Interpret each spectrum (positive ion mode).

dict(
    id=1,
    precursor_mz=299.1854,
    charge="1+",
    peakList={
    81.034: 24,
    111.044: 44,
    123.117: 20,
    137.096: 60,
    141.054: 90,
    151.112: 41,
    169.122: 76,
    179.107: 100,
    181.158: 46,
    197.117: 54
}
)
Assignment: Composition C16H27O5+; not identified further. Estimated probability 0.97. Observed at 8.3 min.
Assigned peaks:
  197.117 C11H17O3+
  181.158 C12H21O+
  179.107 C11H15O2+
  169.122 C10H17O2+
  151.112 C10H15O+
  141.054 C7H9O3+
  137.096 C9H13O+
  123.117 C9H15+
  111.044 C6H7O2+
  81.034 C5H5O+

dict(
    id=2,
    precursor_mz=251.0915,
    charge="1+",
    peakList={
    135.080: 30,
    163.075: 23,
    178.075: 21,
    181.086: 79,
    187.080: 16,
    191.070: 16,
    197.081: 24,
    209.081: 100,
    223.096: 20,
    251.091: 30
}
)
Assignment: Composition C13H15O5+; not identified further. Estimated probability 0.99. Observed at 8.4 min.
Assigned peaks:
  251.091 C13H15O5+ (precursor)
  223.096 C12H15O4+
  209.081 C11H13O4+
  197.081 C10H13O4+
  191.070 C11H11O3+
  181.086 C10H13O3+
  163.075 C10H11O2+
  135.080 C9H11O+

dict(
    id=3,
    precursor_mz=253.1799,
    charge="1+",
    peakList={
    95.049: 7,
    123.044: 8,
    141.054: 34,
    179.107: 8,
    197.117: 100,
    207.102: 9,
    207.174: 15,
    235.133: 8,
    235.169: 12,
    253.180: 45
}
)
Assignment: Composition C15H25O3+; not identified further. Estimated probability 1.00. Observed at 8.6 min.
Assigned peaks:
  253.180 C15H25O3+ (precursor)
  235.169 C15H23O2+
  207.174 C14H23O+
  197.117 C11H17O3+
  179.107 C11H15O2+
  141.054 C7H9O3+
  123.044 C7H7O2+
  95.049 C6H7O+

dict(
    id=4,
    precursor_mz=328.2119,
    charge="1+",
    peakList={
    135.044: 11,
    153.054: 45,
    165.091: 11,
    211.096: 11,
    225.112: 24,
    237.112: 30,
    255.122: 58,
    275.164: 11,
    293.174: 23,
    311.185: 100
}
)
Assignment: C17H30NO5+; most likely C17H26O5 as [M+NH4]+. No structure assigned. Estimated probability 0.96. Observed at 8.6 min.
Assigned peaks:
  311.185 C17H27O5+
  293.174 C17H25O4+
  275.164 C17H23O3+
  255.122 C13H19O5+
  225.112 C12H17O4+
  211.096 C11H15O4+
  165.091 C10H13O2+
  153.054 C8H9O3+
  135.044 C8H7O2+

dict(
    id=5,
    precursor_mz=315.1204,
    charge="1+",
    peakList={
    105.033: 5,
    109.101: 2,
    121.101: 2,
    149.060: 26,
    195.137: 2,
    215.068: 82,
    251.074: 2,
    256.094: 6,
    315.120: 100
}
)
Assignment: Composition C16H20NaO5+; not identified further. This ion alone may not settle the call. Estimated probability 0.97. Observed at 8.4 min.
Assigned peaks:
  315.120 C16H20NaO5+ (precursor)
  215.068 C11H12NaO3+
  149.060 C9H9O2+
  105.033 C7H5O+

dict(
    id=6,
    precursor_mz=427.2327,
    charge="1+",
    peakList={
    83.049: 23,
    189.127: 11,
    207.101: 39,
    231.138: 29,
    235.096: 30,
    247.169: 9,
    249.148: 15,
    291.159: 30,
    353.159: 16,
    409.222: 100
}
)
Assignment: Composition C22H35O8+; not identified further. Estimated probability 0.96. Observed at 8.6 min.
Assigned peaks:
  409.222 C22H33O7+
  353.159 C18H25O7+
  291.159 C17H23O4+
  249.148 C15H21O3+
  247.169 C16H23O2+
  235.096 C13H15O4+
  231.138 C15H19O2+
  207.101 C12H15O3+
  189.127 C13H17O+
  83.049 C5H7O+

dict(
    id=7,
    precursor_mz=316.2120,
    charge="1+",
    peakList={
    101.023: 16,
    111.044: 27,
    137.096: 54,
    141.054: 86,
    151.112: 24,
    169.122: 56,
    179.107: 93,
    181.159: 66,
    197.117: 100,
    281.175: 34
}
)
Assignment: C16H30NO5+; most likely C16H26O5 as [M+NH4]+. No structure assigned. Estimated probability 0.92. Observed at 8.3 min.
Assigned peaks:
  281.175 C16H25O4+
  197.117 C11H17O3+
  181.159 C12H21O+
  169.122 C10H17O2+
  151.112 C10H15O+
  141.054 C7H9O3+
  137.096 C9H13O+
  111.044 C6H7O2+
  101.023 C4H5O3+

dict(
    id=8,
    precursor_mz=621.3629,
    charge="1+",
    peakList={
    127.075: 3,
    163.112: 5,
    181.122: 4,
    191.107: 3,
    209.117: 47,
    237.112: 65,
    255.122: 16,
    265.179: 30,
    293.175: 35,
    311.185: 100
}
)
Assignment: Composition C34H53O10+; not identified further. Estimated probability 0.92. Observed at 8.5 min.
Assigned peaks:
  311.185 C17H27O5+
  293.175 C17H25O4+
  265.179 C16H25O3+
  255.122 C13H19O5+
  237.112 C13H17O4+
  209.117 C12H17O3+
  163.112 C11H15O+

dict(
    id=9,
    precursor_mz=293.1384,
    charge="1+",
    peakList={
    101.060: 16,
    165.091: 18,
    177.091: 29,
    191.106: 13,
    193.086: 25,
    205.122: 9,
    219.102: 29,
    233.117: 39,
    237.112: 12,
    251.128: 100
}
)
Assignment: Composition C16H21O5+; not identified further. Estimated probability 0.99. Observed at 8.4 min.
Ranked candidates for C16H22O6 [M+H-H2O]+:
  CC(=O)OC12OOC(C)(C)C=C1C(=O)C(C)(C)C(=O)C2(C)C 0.15
  other 0.85
Assigned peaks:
  251.128 C14H19O4+
  237.112 C13H17O4+
  233.117 C14H17O3+
  219.102 C13H15O3+
  205.122 C13H17O2+
  193.086 C11H13O3+
  191.106 C12H15O2+
  177.091 C11H13O2+
  165.091 C10H13O2+
  101.060 C5H9O2+

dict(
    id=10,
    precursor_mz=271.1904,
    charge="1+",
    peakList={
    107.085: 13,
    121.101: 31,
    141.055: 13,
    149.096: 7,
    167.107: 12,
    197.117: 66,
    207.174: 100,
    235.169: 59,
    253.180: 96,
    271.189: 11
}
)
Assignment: C15H27O4+; most likely C15H26O4 as [M+H]+. No structure assigned. Estimated probability 0.97. Observed at 8.6 min.
Assigned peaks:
  271.189 C15H27O4+ (precursor)
  253.180 C15H25O3+
  235.169 C15H23O2+
  207.174 C14H23O+
  197.117 C11H17O3+
  167.107 C10H15O2+
  149.096 C10H13O+
  141.055 C7H9O3+
  121.101 C9H13+
  107.085 C8H11+

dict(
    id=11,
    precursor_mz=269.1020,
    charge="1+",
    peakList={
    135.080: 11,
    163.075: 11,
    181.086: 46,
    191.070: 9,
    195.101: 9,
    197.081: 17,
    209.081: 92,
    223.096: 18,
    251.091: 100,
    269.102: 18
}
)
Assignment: Composition C13H17O6+; not identified further. Estimated probability 0.98. Observed at 8.4 min.
Assigned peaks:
  269.102 C13H17O6+ (precursor)
  251.091 C13H15O5+
  223.096 C12H15O4+
  209.081 C11H13O4+
  197.081 C10H13O4+
  195.101 C11H15O3+
  191.070 C11H11O3+
  181.086 C10H13O3+
  163.075 C10H11O2+
  135.080 C9H11O+

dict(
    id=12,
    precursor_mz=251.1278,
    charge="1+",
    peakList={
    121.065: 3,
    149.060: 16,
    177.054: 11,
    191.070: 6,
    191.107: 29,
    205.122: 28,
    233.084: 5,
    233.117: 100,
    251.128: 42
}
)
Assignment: Composition C14H19O4+; not identified further. Estimated probability 1.00. May be an in-source fragment of scan 9. Observed at 8.5 min.
Assigned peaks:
  251.128 C14H19O4+ (precursor)
  233.117 C14H17O3+
  205.122 C13H17O2+
  191.107 C12H15O2+
  191.070 C11H11O3+
  177.054 C10H9O3+
  149.060 C9H9O2+

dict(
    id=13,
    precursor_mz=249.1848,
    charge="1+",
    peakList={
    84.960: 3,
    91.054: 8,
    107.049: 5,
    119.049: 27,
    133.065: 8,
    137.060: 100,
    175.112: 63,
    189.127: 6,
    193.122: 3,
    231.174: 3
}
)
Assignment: Composition C16H25O2+; not identified further. Estimated probability 0.98. Observed at 8.5 min.
Assigned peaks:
  189.127 C13H17O+
  175.112 C12H15O+
  137.060 C8H9O2+
  133.065 C9H9O+
  119.049 C8H7O+
  107.049 C7H7O+
  91.054 C7H7+

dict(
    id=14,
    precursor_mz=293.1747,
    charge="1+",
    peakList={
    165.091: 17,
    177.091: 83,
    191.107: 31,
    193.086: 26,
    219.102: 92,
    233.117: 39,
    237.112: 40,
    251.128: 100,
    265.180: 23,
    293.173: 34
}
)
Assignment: Composition C17H25O4+; not identified further. Estimated probability 0.99. Observed at 8.4 min.
Assigned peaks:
  293.173 C17H25O4+ (precursor)
  265.180 C16H25O3+
  251.128 C14H19O4+
  237.112 C13H17O4+
  233.117 C14H17O3+
  219.102 C13H15O3+
  193.086 C11H13O3+
  191.107 C12H15O2+
  177.091 C11H13O2+
  165.091 C10H13O2+

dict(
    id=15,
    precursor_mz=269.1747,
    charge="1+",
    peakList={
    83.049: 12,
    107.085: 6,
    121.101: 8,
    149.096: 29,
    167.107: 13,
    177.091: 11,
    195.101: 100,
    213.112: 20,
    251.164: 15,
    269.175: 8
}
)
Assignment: C15H25O4+; most likely C15H24O4 as [M+H]+. No structure assigned. Estimated probability 0.86. Observed at 8.5 min.
Assigned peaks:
  269.175 C15H25O4+ (precursor)
  251.164 C15H23O3+
  213.112 C11H17O4+
  195.101 C11H15O3+
  167.107 C10H15O2+
  149.096 C10H13O+
  121.101 C9H13+
  107.085 C8H11+
  83.049 C5H7O+

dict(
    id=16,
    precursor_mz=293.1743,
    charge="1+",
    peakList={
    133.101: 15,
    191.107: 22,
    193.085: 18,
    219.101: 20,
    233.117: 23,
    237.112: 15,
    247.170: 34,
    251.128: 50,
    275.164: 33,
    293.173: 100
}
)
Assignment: No annotation. Observed at 8.7 min.

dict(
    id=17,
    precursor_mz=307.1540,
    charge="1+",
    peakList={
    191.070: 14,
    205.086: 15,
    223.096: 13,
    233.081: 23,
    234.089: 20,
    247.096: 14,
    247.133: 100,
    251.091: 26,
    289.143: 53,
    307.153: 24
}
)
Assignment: C17H23O5+; most likely C17H22O5 as [M+H]+. No structure assigned. Estimated probability 0.71. Observed at 8.6 min.
Assigned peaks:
  307.153 C17H23O5+ (precursor)
  289.143 C17H21O4+
  251.091 C13H15O5+
  247.133 C15H19O3+
  247.096 C14H15O4+
  234.089 C13H14O4+•
  233.081 C13H13O4+
  223.096 C12H15O4+
  205.086 C12H13O3+
  191.070 C11H11O3+

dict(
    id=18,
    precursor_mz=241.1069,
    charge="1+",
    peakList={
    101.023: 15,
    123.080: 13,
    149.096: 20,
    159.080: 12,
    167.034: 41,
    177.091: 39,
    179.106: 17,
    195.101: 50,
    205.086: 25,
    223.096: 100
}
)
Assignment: Composition C12H17O5+; not identified further. Estimated probability 1.00. Observed at 8.7 min.
Assigned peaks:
  223.096 C12H15O4+
  205.086 C12H13O3+
  195.101 C11H15O3+
  179.106 C11H15O2+
  177.091 C11H13O2+
  167.034 C8H7O4+
  159.080 C11H11O+
  149.096 C10H13O+
  123.080 C8H11O+
  101.023 C4H5O3+

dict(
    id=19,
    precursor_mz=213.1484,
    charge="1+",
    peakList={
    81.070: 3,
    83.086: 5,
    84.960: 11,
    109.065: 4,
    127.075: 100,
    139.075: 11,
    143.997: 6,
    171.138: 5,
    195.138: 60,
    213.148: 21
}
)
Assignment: Composition C12H21O3+; not identified further. Estimated probability 1.00. Observed at 8.7 min.
Assigned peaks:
  213.148 C12H21O3+ (precursor)
  195.138 C12H19O2+
  171.138 C10H19O2+
  139.075 C8H11O2+
  127.075 C7H11O2+
  109.065 C7H9O+
  83.086 C6H11+

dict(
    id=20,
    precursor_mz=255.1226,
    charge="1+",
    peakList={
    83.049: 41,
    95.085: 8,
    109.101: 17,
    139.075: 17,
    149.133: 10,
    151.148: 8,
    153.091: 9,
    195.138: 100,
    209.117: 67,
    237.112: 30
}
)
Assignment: Composition C13H19O5+; not identified further. Estimated probability 0.96. Observed at 8.5 min.
Assigned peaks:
  237.112 C13H17O4+
  209.117 C12H17O3+
  153.091 C9H13O2+
  149.133 C11H17+
  139.075 C8H11O2+
  109.101 C8H13+
  95.085 C7H11+
  83.049 C5H7O+

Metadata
MS platform: Q Exactive
Run type: blank
Dataset: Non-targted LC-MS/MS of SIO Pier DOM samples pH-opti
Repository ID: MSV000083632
